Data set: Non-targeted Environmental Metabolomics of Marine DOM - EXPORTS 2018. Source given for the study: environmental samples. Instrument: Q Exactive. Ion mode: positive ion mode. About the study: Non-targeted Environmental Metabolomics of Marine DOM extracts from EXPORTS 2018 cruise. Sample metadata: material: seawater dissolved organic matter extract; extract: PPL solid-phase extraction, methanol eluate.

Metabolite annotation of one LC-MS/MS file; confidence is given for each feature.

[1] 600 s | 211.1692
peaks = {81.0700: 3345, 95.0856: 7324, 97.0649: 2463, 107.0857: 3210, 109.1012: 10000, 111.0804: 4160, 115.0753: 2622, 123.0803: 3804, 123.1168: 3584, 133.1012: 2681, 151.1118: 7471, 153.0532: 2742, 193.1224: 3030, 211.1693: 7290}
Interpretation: Likely formula C13H22O2 ([M+H]+, ion C13H23O2+).
Peak formulas, by exact mass: 211.1693 C13H23O2+ (precursor) | 151.1118 C10H15O+ (loss of C3H8O) | 133.1012 C10H13+ (loss of C3H10O2) | 123.1168 C9H15+ (loss of C4H8O2) | 115.0753 C6H11O2+ (loss of C7H12) | 111.0804 C7H11O+ | 109.1012 C8H13+ | 107.0857 C8H11+ | 97.0649 C6H9O+ | 95.0856 C7H11+ | 81.0700 C6H9+

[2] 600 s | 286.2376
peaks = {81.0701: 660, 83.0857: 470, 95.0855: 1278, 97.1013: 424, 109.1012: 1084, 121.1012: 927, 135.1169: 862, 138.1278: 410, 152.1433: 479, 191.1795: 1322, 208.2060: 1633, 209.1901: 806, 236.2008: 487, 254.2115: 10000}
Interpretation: Likely formula C16H31NO3 ([M+H]+, ion C16H32NO3+).
Peak formulas, by exact mass: 254.2115 C15H28NO2+ (loss of CH4O) | 236.2008 C15H26NO+ (loss of CH6O2) | 209.1901 C14H25O+ (loss of C2H7NO2) | 208.2060 C14H26N+ (loss of C2H6O3) | 191.1795 C14H23+ (loss of C2H9NO3) | 152.1433 C10H18N+ | 138.1278 C9H16N+ | 135.1169 C10H15+ | 121.1012 C9H13+ | 109.1012 C8H13+ | 97.1013 C7H13+ | 95.0855 C7H11+ | 83.0857 C6H11+ | 81.0701 C6H9+

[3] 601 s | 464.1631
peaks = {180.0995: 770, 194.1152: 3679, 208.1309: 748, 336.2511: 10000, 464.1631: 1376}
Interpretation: No confident match or formula.

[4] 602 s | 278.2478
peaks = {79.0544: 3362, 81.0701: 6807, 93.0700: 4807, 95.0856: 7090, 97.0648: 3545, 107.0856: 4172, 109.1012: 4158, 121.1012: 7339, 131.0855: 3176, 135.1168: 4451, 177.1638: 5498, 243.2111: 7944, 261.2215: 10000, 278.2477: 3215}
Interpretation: Ion formula C18H32NO+; adduct and structure open.
Peak formulas, by exact mass: 278.2477 C18H32NO+ (precursor) | 261.2215 C18H29O+ (loss of NH3) | 243.2111 C18H27+ (loss of H2O + NH3) | 177.1638 C13H21+ | 135.1168 C10H15+ | 131.0855 C10H11+ | 121.1012 C9H13+ | 109.1012 C8H13+ | 107.0856 C8H11+ | 97.0648 C6H9O+ | 95.0856 C7H11+ | 93.0700 C7H9+ | 81.0701 C6H9+ | 79.0544 C6H7+

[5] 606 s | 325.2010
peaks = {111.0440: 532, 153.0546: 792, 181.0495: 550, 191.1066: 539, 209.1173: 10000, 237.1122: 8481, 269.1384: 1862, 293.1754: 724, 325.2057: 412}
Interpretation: Best ion formula, uncertain: C18H29O5+.
Peak formulas, by exact mass: 293.1754 C17H25O4+ (loss of CH4O) | 269.1384 C14H21O5+ (loss of C4H8) | 237.1122 C13H17O4+ (loss of C5H12O) | 209.1173 C12H17O3+ | 191.1066 C12H15O2+ | 181.0495 C9H9O4+ | 153.0546 C8H9O3+ | 111.0440 C6H7O2+

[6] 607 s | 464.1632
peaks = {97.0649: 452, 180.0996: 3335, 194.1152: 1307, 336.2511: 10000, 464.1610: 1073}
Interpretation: Not annotated.

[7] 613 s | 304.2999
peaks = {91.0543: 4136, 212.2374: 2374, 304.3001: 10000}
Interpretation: [M]+ of C21H38N: Benzododecinium, CCCCCCCCCCCC[N+](C)(C)Cc1ccccc1, or an isomer much like it. Likely class: Benzene and substituted derivatives.
Peak formulas, by exact mass: 304.3001 C21H38N+ (precursor) | 212.2374 C14H30N+ (loss of C7H8) | 91.0543 C7H7+
Ranked candidates for C21H38N [M]+: Benzododecinium, CCCCCCCCCCCC[N+](C)(C)Cc1ccccc1 0.97 | not listed 0.03

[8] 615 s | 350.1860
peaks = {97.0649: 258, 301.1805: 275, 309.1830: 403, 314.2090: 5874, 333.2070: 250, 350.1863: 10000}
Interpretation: No annotation.

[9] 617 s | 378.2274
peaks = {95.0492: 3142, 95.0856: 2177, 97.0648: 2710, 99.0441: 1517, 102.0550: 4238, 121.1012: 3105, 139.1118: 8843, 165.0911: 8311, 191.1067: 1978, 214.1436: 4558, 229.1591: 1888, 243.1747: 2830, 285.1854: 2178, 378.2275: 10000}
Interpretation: Likely formula C21H31NO5 ([M+H]+, ion C21H32NO5+).
Peak formulas, by exact mass: 378.2275 C21H32NO5+ (precursor) | 285.1854 C19H25O2+ (loss of C2H7NO3) | 243.1747 C17H23O+ | 229.1591 C16H21O+ | 214.1436 C11H20NO3+ | 191.1067 C12H15O2+ | 165.0911 C10H13O2+ | 139.1118 C9H15O+ | 121.1012 C9H13+ | 102.0550 C4H8NO2+ | 99.0441 C5H7O2+ | 97.0648 C6H9O+ | 95.0856 C7H11+ | 95.0492 C6H7O+

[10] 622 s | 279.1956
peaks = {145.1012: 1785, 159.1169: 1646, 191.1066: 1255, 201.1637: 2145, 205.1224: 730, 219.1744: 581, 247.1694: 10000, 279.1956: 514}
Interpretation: Ion formula C17H27O3+; adduct and structure open.
Peak formulas, by exact mass: 279.1956 C17H27O3+ (precursor) | 247.1694 C16H23O2+ (loss of CH4O) | 219.1744 C15H23O+ (loss of C2H4O2) | 205.1224 C13H17O2+ (loss of C4H10O) | 201.1637 C15H21+ (loss of C2H6O3) | 191.1066 C12H15O2+ (loss of C5H12O) | 159.1169 C12H15+ | 145.1012 C11H13+

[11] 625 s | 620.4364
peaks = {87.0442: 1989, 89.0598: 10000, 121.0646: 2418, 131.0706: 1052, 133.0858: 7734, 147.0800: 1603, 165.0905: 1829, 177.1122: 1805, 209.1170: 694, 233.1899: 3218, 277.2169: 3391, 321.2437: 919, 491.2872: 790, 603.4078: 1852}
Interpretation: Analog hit: Nonoxynol-9 | CCCCCCCCCc1ccc(OCCOCCOCCOCCOCCOCCOCCOCCOCCO)cc1 | [M+NH4]+ | delta -14.0157 | -CH2. (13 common, 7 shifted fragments) Likely C32H58O10, observed as [M+NH4]+. Reads as one CH2 fewer (demethylated form or lower homolog). The scaffold is a hypothesis.
Peak formulas, by exact mass: 277.2169 C18H29O2+ | 233.1899 C16H25O+ | 209.1170 C12H17O3+ | 177.1122 C8H17O4+ | 165.0905 C10H13O2+ | 147.0800 C10H11O+ | 133.0858 C6H13O3+ | 131.0706 C6H11O3+ | 121.0646 C8H9O+ | 89.0598 C4H9O2+ | 87.0442 C4H7O2+

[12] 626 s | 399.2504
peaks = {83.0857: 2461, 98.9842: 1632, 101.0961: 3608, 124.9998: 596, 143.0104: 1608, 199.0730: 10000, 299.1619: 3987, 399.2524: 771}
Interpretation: [M+H]+, C18H39O7P, CCCCOCCOP(=O)(OCCOCCCC)OCCOCCCC, Tri(butoxyethyl)phosphate [level 2].
Peak formulas, by exact mass: 399.2524 C18H40O7P+ (precursor) | 299.1619 C12H28O6P+ | 199.0730 C6H16O5P+ | 143.0104 C2H8O5P+ | 124.9998 C2H6O4P+ | 101.0961 C6H13O+ | 98.9842 H4O4P+ | 83.0857 C6H11+

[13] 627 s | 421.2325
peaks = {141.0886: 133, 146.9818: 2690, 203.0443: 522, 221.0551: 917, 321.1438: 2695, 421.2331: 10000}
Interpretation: Likely formula C18H39O7P ([M+Na]+, ion C18H39NaO7P+). Likely class: Organic phosphoric acids and derivatives.
Peak formulas, by exact mass: 421.2331 C18H39NaO7P+ (precursor) | 321.1438 C12H27NaO6P+ | 221.0551 C6H15NaO5P+ | 203.0443 C6H13NaO4P+ | 146.9818 C2H5NaO4P+ | 141.0886 C6H14NaO2+
Ranked candidates for C18H39O7P [M+Na]+: Tri(butoxyethyl)phosphate, CCCCOCCOP(=O)(OCCOCCCC)OCCOCCCC 0.17 | not listed 0.83

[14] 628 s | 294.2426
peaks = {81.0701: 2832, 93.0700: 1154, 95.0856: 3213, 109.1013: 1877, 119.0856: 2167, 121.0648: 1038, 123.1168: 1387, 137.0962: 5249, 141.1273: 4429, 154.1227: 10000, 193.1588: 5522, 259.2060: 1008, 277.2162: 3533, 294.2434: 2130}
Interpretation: Best ion formula, uncertain: C18H32NO2+.
Peak formulas, by exact mass: 294.2434 C18H32NO2+ (precursor) | 277.2162 C18H29O2+ (loss of NH3) | 259.2060 C18H27O+ (loss of H2O + NH3) | 193.1588 C13H21O+ | 154.1227 C9H16NO+ | 141.1273 C9H17O+ | 137.0962 C9H13O+ | 123.1168 C9H15+ | 121.0648 C8H9O+ | 119.0856 C9H11+ | 109.1013 C8H13+ | 95.0856 C7H11+ | 93.0700 C7H9+ | 81.0701 C6H9+

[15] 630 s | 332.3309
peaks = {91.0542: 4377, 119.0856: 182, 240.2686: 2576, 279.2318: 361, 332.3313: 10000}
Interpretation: [M]+ of C23H42N: Benzyl-dimethyl-tetradecylammonium, CCCCCCCCCCCCCC[N+](C)(C)Cc1ccccc1, or an isomer much like it. Likely class: Benzene and substituted derivatives.
Peak formulas, by exact mass: 332.3313 C23H42N+ (precursor) | 240.2686 C16H34N+ (loss of C7H8) | 119.0856 C9H11+ | 91.0542 C7H7+
Ranked candidates for C23H42N [M]+: Benzyl-dimethyl-tetradecylammonium, CCCCCCCCCCCCCC[N+](C)(C)Cc1ccccc1 0.96 | not listed 0.04

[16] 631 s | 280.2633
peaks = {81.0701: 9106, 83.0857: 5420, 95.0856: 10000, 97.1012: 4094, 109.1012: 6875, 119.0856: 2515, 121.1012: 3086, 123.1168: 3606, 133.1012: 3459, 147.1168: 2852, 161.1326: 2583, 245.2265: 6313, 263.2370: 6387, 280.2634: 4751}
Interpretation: Ion formula C18H34NO+; adduct and structure open. Likely class: Fatty Acyls.
Peak formulas, by exact mass: 280.2634 C18H34NO+ (precursor) | 263.2370 C18H31O+ (loss of NH3) | 245.2265 C18H29+ (loss of H2O + NH3) | 147.1168 C11H15+ | 133.1012 C10H13+ | 123.1168 C9H15+ | 121.1012 C9H13+ | 119.0856 C9H11+ | 109.1012 C8H13+ | 97.1012 C7H13+ | 95.0856 C7H11+ | 83.0857 C6H11+ | 81.0701 C6H9+

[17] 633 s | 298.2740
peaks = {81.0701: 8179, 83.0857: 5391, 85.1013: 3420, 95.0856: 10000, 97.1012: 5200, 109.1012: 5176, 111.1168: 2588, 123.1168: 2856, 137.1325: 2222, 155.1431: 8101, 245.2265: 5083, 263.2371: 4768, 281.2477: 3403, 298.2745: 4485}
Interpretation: Ion formula C18H36NO2+; adduct and structure open. Likely class: Fatty Acyls.
Peak formulas, by exact mass: 298.2745 C18H36NO2+ (precursor) | 281.2477 C18H33O2+ (loss of NH3) | 263.2371 C18H31O+ (loss of H2O + NH3) | 245.2265 C18H29+ (loss of 2 H2O + NH3) | 155.1431 C10H19O+ | 137.1325 C10H17+ | 123.1168 C9H15+ | 111.1168 C8H15+ | 109.1012 C8H13+ | 97.1012 C7H13+ | 95.0856 C7H11+ | 85.1013 C6H13+ | 83.0857 C6H11+ | 81.0701 C6H9+

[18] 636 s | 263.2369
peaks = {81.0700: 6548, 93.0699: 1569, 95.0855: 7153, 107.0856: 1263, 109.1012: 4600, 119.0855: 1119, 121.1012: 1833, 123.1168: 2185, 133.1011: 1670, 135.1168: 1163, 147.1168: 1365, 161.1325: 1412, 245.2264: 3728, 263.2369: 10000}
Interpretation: Ion formula C18H31O+; adduct and structure open. Likely class: Fatty Acyls.
Peak formulas, by exact mass: 263.2369 C18H31O+ (precursor) | 245.2264 C18H29+ (loss of H2O) | 161.1325 C12H17+ | 147.1168 C11H15+ | 135.1168 C10H15+ | 133.1011 C10H13+ | 123.1168 C9H15+ | 121.1012 C9H13+ | 119.0855 C9H11+ | 109.1012 C8H13+ | 107.0856 C8H11+ | 95.0855 C7H11+ | 93.0699 C7H9+ | 81.0700 C6H9+

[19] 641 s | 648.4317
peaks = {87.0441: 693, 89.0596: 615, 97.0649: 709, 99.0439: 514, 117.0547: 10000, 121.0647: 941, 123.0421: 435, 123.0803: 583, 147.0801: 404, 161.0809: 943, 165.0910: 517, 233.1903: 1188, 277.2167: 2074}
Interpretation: Likely formula C33H58O11 ([M+NH4]+, ion C33H62NO11+). Likely class: Benzene and substituted derivatives.
Peak formulas, by exact mass: 277.2167 C18H29O2+ | 233.1903 C16H25O+ | 165.0910 C10H13O2+ | 161.0809 C7H13O4+ | 147.0801 C10H11O+ | 121.0647 C8H9O+ | 117.0547 C5H9O3+ | 99.0439 C5H7O2+ | 97.0649 C6H9O+ | 89.0596 C4H9O2+ | 87.0441 C4H7O2+
Ranked candidates for C33H58O11 [M+NH4]+: COC(=O)COCCOCCOCCOCCOCCOCCOCCOCCOc1ccc(C(C)(C)CC(C)(C)C)cc1 (in silico) 0.19 | CCCCCCCCc1ccc(OCCOCCOCCOCCOCCOCCOCCOCCOCC(=O)OC)cc1 0.04 | not listed 0.77

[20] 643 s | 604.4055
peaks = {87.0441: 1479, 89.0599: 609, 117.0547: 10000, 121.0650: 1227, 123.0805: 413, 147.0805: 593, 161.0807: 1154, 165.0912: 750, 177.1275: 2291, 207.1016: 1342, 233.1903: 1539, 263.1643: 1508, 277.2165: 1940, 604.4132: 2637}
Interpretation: Likely formula C31H54O10 ([M+NH4]+, ion C31H58NO10+).
Peak formulas, by exact mass: 277.2165 C18H29O2+ | 263.1643 C16H23O3+ | 233.1903 C16H25O+ | 207.1016 C12H15O3+ | 177.1275 C12H17O+ | 165.0912 C10H13O2+ | 161.0807 C7H13O4+ | 147.0805 C10H11O+ | 121.0650 C8H9O+ | 117.0547 C5H9O3+ | 89.0599 C4H9O2+ | 87.0441 C4H7O2+
Ranked candidates for C31H54O10 [M+NH4]+: COC(=O)COCCOCCOCCOCCOCCOCCOCCOc1ccc(C(C)(C)CC(C)(C)C)cc1 (in silico) 0.17 | CCCCCCCCc1ccc(OCCOCCOCCOCCOCCOCCOCCOCC(=O)OC)cc1 0.10 | not listed 0.73

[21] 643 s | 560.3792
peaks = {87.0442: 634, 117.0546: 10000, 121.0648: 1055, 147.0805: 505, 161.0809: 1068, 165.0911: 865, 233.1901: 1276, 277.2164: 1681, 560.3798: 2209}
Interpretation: Likely formula C29H50O9 ([M+NH4]+, ion C29H54NO9+). Likely class: Benzene and substituted derivatives.
Peak formulas, by exact mass: 560.3798 C29H54NO9+ (precursor) | 277.2164 C18H29O2+ | 233.1901 C16H25O+ | 165.0911 C10H13O2+ | 161.0809 C7H13O4+ | 147.0805 C10H11O+ | 121.0648 C8H9O+ | 117.0546 C5H9O3+ | 87.0442 C4H7O2+
Ranked candidates for C29H50O9 [M+NH4]+: COC(=O)COCCOCCOCCOCCOCCOCCOc1ccc(C(C)(C)CC(C)(C)C)cc1 (in silico) 0.22 | CCCCCCCCc1ccc(OCCOCCOCCOCCOCCOCCOCC(=O)OC)cc1 0.04 | not listed 0.74

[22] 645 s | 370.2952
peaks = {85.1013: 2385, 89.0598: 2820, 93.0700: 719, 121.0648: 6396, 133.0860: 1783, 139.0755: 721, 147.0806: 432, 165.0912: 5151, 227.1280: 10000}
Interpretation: Likely formula C21H36O4 ([M+NH4]+, ion C21H40NO4+). Likely class: Phenol ethers.
Peak formulas, by exact mass: 227.1280 C12H19O4+ | 165.0912 C10H13O2+ | 147.0806 C10H11O+ | 139.0755 C8H11O2+ | 121.0648 C8H9O+ | 93.0700 C7H9+ | 85.1013 C6H13+
Ranked candidates for C21H36O4 [M+NH4]+: CCCCCCC(C)(C)c1ccc(OCCOCCOCCO)cc1 0.29 | not listed 0.71

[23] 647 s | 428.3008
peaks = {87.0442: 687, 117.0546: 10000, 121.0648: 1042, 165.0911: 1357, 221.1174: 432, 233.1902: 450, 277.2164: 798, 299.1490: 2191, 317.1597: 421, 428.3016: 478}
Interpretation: Likely formula C23H38O6 ([M+NH4]+, ion C23H42NO6+). Likely class: Benzene and substituted derivatives.
Peak formulas, by exact mass: 428.3016 C23H42NO6+ (precursor) | 299.1490 C15H23O6+ | 277.2164 C18H29O2+ | 233.1902 C16H25O+ | 221.1174 C13H17O3+ | 165.0911 C10H13O2+ | 121.0648 C8H9O+ | 117.0546 C5H9O3+ | 87.0442 C4H7O2+
Ranked candidates for C23H38O6 [M+NH4]+: COC(=O)COCCOCCOCCOc1ccc(C(C)(C)CC(C)(C)C)cc1 (in silico) 0.20 | CCCCCCCCc1ccc(OCCOCCOCCOCC(=O)OC)cc1 0.04 | not listed 0.76

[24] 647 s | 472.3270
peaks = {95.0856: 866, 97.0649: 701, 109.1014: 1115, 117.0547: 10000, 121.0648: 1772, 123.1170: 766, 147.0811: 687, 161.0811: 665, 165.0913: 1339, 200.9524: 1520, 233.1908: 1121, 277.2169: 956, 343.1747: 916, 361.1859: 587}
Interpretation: Likely formula C25H42O7 ([M+NH4]+, ion C25H46NO7+).
Peak formulas, by exact mass: 343.1747 C17H27O7+ | 277.2169 C18H29O2+ | 233.1908 C16H25O+ | 165.0913 C10H13O2+ | 161.0811 C7H13O4+ | 147.0811 C10H11O+ | 123.1170 C9H15+ | 121.0648 C8H9O+ | 117.0547 C5H9O3+ | 109.1014 C8H13+ | 97.0649 C6H9O+ | 95.0856 C7H11+

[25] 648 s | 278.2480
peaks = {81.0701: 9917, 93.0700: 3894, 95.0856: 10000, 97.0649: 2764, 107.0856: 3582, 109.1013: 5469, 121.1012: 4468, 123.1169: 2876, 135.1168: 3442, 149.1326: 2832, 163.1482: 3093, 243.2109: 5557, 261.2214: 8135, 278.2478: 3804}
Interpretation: Ion formula C18H32NO+; adduct and structure open.
Peak formulas, by exact mass: 278.2478 C18H32NO+ (precursor) | 261.2214 C18H29O+ (loss of NH3) | 243.2109 C18H27+ (loss of H2O + NH3) | 163.1482 C12H19+ | 149.1326 C11H17+ | 135.1168 C10H15+ | 123.1169 C9H15+ | 121.1012 C9H13+ | 109.1013 C8H13+ | 107.0856 C8H11+ | 97.0649 C6H9O+ | 95.0856 C7H11+ | 93.0700 C7H9+ | 81.0701 C6H9+

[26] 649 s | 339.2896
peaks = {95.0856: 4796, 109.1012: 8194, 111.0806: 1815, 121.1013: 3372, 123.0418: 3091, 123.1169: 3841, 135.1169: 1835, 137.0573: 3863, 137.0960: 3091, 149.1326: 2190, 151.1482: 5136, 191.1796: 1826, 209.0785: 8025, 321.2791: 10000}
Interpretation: Ion formula C21H39O3+; adduct and structure open.
Peak formulas, by exact mass: 321.2791 C21H37O2+ (loss of H2O) | 191.1796 C14H23+ | 151.1482 C11H19+ | 149.1326 C11H17+ | 137.0960 C9H13O+ | 135.1169 C10H15+ | 123.1169 C9H15+ | 121.1013 C9H13+ | 111.0806 C7H11O+ | 109.1012 C8H13+ | 95.0856 C7H11+

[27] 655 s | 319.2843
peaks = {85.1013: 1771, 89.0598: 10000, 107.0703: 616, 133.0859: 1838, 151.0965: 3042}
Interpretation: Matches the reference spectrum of Triethylene Glycol Monododecyl Ether. Formula C18H38O4, ion [M+H]+, structure CCCCCCCCCCCCOCCOCCOCCO. Chain isomers are possible.
Peak formulas, by exact mass: 151.0965 C6H15O4+ | 107.0703 C4H11O3+ | 85.1013 C6H13+

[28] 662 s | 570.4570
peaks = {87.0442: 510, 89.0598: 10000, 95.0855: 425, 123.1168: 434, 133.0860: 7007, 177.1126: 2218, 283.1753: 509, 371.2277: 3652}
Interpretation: Likely formula C29H60O9 ([M+NH4]+, ion C29H64NO9+). Likely class: Organooxygen compounds.
Peak formulas, by exact mass: 371.2277 C16H35O9+ | 283.1753 C12H27O7+ | 177.1126 C8H17O4+ | 133.0860 C6H13O3+ | 123.1168 C9H15+ | 95.0855 C7H11+ | 89.0598 C4H9O2+ | 87.0442 C4H7O2+
Ranked candidates for C29H60O9 [M+NH4]+: CCCCCCCCCCCC(C)OCCOCCOCCOCCOCCOCCOCCOCCO 0.26 | CCCCCCCCCCCCCOCCOCCOCCOCCOCCOCCOCCOCCO 0.14 | CCCCCCCCCCC(CC)OCCOCCOCCOCCOCCOCCOCCOCCO (in silico) 0.04 | CCCCCCC(CCCCCC)OCCOCCOCCOCCOCCOCCOCCOCCO (in silico) 0.03 | not listed 0.53

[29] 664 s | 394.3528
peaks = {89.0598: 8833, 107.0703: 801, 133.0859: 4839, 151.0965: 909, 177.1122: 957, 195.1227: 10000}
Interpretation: Likely formula C21H44O5 ([M+NH4]+, ion C21H48NO5+). Likely class: Organooxygen compounds.
Peak formulas, by exact mass: 195.1227 C8H19O5+ | 151.0965 C6H15O4+ | 107.0703 C4H11O3+
Ranked candidates for C21H44O5 [M+NH4]+: 2-[2-[2-(2-tridecoxyethoxy)ethoxy]ethoxy]ethanol, CCCCCCCCCCCCCOCCOCCOCCOCCO 0.13 | 2-[2-[2-(2-tridecan-7-yloxyethoxy)ethoxy]ethoxy]ethanol, CCCCCCC(CCCCCC)OCCOCCOCCOCCO 0.06 | CCCCCCCCCCCC(C)OCCOCCOCCOCCO (in silico) 0.04 | not listed 0.77

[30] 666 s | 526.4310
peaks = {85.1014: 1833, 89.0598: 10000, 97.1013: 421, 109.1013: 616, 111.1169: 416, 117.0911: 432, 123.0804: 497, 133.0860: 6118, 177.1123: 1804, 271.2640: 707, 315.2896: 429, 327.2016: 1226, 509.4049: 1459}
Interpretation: Likely formula C27H56O8 ([M+NH4]+, ion C27H60NO8+). Likely class: Organooxygen compounds.
Peak formulas, by exact mass: 509.4049 C27H57O8+ (loss of NH3) | 327.2016 C14H31O8+ | 271.2640 C17H35O2+ | 117.0911 C6H13O2+ | 111.1169 C8H15+ | 109.1013 C8H13+ | 97.1013 C7H13+ | 85.1014 C6H13+
Ranked candidates for C27H56O8 [M+NH4]+: CCCCCCCCCCCCCOCCOCCOCCOCCOCCOCCOCCO 0.19 | CCCCCCCCCCCC(C)OCCOCCOCCOCCOCCOCCOCCO (in silico) 0.10 | not listed 0.71

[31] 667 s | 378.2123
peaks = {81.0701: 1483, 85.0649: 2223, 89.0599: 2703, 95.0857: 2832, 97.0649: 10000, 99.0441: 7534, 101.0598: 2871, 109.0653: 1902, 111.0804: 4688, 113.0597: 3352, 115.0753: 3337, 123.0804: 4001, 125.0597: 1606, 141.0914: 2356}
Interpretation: Ion formula C17H32NO8+; adduct and structure open.
Peak formulas, by exact mass: 141.0914 C8H13O2+ | 125.0597 C7H9O2+ | 115.0753 C6H11O2+ | 113.0597 C6H9O2+ | 111.0804 C7H11O+ | 109.0653 C7H9O+ | 101.0598 C5H9O2+ | 99.0441 C5H7O2+ | 97.0649 C6H9O+ | 95.0857 C7H11+ | 89.0599 C4H9O2+ | 85.0649 C5H9O+ | 81.0701 C6H9+
Ranked candidates for C17H28O8 [M+NH4]+: C(OCC(COCC1CO1)(COCC1CO1)COCC1CO1)C1CO1 0.25 | not listed 0.75

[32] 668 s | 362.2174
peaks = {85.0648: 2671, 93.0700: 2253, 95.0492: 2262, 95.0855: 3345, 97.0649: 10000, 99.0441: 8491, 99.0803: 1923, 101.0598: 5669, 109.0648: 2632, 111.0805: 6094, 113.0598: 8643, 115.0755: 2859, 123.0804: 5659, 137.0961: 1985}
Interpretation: Ion formula C17H32NO7+; adduct and structure open.
Peak formulas, by exact mass: 137.0961 C9H13O+ | 115.0755 C6H11O2+ | 113.0598 C6H9O2+ | 111.0805 C7H11O+ | 109.0648 C7H9O+ | 101.0598 C5H9O2+ | 99.0803 C6H11O+ | 99.0441 C5H7O2+ | 97.0649 C6H9O+ | 95.0855 C7H11+ | 95.0492 C6H7O+ | 93.0700 C7H9+ | 85.0648 C5H9O+

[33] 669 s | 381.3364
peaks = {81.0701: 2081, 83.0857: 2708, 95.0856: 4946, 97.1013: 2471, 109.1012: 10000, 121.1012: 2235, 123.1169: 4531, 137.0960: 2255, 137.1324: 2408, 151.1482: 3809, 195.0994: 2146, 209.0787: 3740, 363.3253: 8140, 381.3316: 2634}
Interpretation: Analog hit: FA 22:1 | [M+H]+ | delta +42.0106 | +C2H2O. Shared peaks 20, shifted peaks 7. Likely C24H44O3, observed as [M+H]+. The scaffold is a hypothesis.
Peak formulas, by exact mass: 363.3253 C24H43O2+ (loss of H2O) | 151.1482 C11H19+ | 137.1324 C10H17+ | 137.0960 C9H13O+ | 123.1169 C9H15+ | 121.1012 C9H13+ | 109.1012 C8H13+ | 97.1013 C7H13+ | 95.0856 C7H11+ | 83.0857 C6H11+ | 81.0701 C6H9+
